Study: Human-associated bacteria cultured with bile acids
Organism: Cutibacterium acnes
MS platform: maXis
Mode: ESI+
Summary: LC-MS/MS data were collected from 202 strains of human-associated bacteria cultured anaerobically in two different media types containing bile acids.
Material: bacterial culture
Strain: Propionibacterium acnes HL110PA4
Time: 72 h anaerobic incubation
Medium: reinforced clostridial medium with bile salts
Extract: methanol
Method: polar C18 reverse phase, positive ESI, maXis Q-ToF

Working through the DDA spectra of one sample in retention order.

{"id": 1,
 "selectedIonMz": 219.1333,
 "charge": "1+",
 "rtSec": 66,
 "ms2": [[86.0966, 999, "C5H12N+"], [87.1009, 47], [103.0602, 25], [118.0746, 59], [120.0823, 47], [128.1077, 46, "C7H14NO+"], [130.0651, 47, "C9H8N+"], [132.0453, 58], [132.1013, 255, "C6H14NO2+"], [134.0594, 25], [141.0714, 28], [145.0658, 24], [146.8849, 28], [151.0573, 27], [158.0593, 51], [172.0945, 35], [173.1283, 172, "C8H17N2O2+"], [201.1224, 26]]}
Result: Ion C9H19N2O4+, likely [M+H]+ of C9H18N2O4; structure open. Class: Carboxylic acids and derivatives.
Structure candidates for C9H18N2O4 [M+H]+, most likely first: Serylleucine, CC(C)CC(NC(=O)C(N)CO)C(=O)O (30%); Ser-Ile, CCC(C)C(NC(=O)C(N)CO)C(=O)O (6%); none of these (64%)

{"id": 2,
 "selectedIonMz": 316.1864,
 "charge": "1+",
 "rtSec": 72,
 "ms2": [[86.0962, 975, "C5H12N+"], [102.0565, 226], [108.0449, 159, "C6H6NO+"], [110.0707, 246, "C5H8N3+"], [112.0867, 114, "C5H10N3+"], [116.0719, 313], [129.1039, 108], [143.1186, 234, "C7H15N2O+"], [152.0827, 116, "C7H10N3O+"], [153.1034, 145], [173.1310, 138], [186.1257, 130], [197.1280, 122, "C10H17N2O2+"], [199.1079, 208, "C9H15N2O3+"], [205.0778, 110], [213.1207, 130], [215.1390, 999, "C10H19N2O3+"], [217.1222, 139, "C12H15N3O+•"]]}
Result: The ion is C14H26N3O5+.
Structure candidates for C14H25N3O5 [M+H]+, most likely first: Leu-Ser-Pro, CC(C)CC(N)C(=O)NC(CO)C(=O)N1CCCC1C(=O)O (7%); Ser-Leu-Pro, CC(C)CC(NC(=O)C(N)CO)C(=O)N1CCCC1C(=O)O (6%); Ser-Ile-Pro, CCC(C)C(NC(=O)C(N)CO)C(=O)N1CCCC1C(=O)O (4%); none of these (83%)

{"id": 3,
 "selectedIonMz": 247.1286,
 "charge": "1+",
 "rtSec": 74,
 "ms2": [[85.0398, 188, "C3H5N2O+"], [86.0965, 999, "C5H12N+"], [88.0392, 305, "C3H6NO2+"], [96.0802, 79], [98.0239, 97, "C4H4NO2+"], [104.0524, 139], [110.0233, 284, "C5H4NO2+"], [113.1079, 187, "C6H13N2+"], [116.0711, 176, "C5H10NO2+"], [124.0396, 76, "C6H6NO2+"], [132.1019, 305, "C6H14NO2+"], [133.0297, 57], [141.1024, 452, "C7H13N2O+"], [150.0571, 73], [156.1010, 151, "C8H14NO2+"], [166.0856, 240, "C9H12NO2+"], [181.0997, 77], [201.1232, 158, "C9H17N2O3+"]]}
Result: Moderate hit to aspartylleucine, CC(C)CC(NC(=O)C(N)CC(=O)O)C(=O)O; C10H18N2O5 as [M+H]+. The formula is firmer than the structure. Class: Organic acids and derivatives > Carboxylic acids and derivatives.

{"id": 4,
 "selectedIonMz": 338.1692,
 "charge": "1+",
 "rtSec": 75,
 "ms2": [[84.0443, 999, "C4H6NO+"], [84.0812, 194, "C5H10N+"], [86.0950, 208], [102.0554, 601, "C4H8NO2+"], [110.0704, 181], [112.0896, 147], [120.0800, 270, "C8H10N+"], [130.0503, 458, "C5H8NO3+"], [147.1136, 149], [148.0612, 517, "C5H10NO4+"], [157.1112, 279], [207.1144, 250], [209.0928, 151], [241.0825, 359], [241.1315, 390], [258.1536, 321], [269.1201, 303], [286.1522, 837]]}
Result: The ion is C14H25N3NaO5+. This ion alone may not settle the call.

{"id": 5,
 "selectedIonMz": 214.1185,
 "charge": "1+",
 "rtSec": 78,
 "ms2": [[84.0807, 140, "C5H10N+"], [84.9590, 200], [85.0401, 79, "C3H5N2O+"], [86.0967, 105, "C5H12N+"], [93.0431, 43], [99.0924, 110, "C5H11N2+"], [102.0548, 39], [110.0714, 59, "C5H8N3+"], [113.0308, 58], [116.0715, 999, "C5H10NO2+"], [117.0726, 59], [120.0803, 99, "C8H10N+"], [123.1185, 42], [127.0891, 143], [133.9705, 35], [155.0839, 49], [180.0782, 34], [197.0930, 47, "C9H13N2O3+"]]}
Result: Ion C9H16N3O3+, likely [M+H]+ of C9H15N3O3; structure open. Class: Carboxylic acids and derivatives.
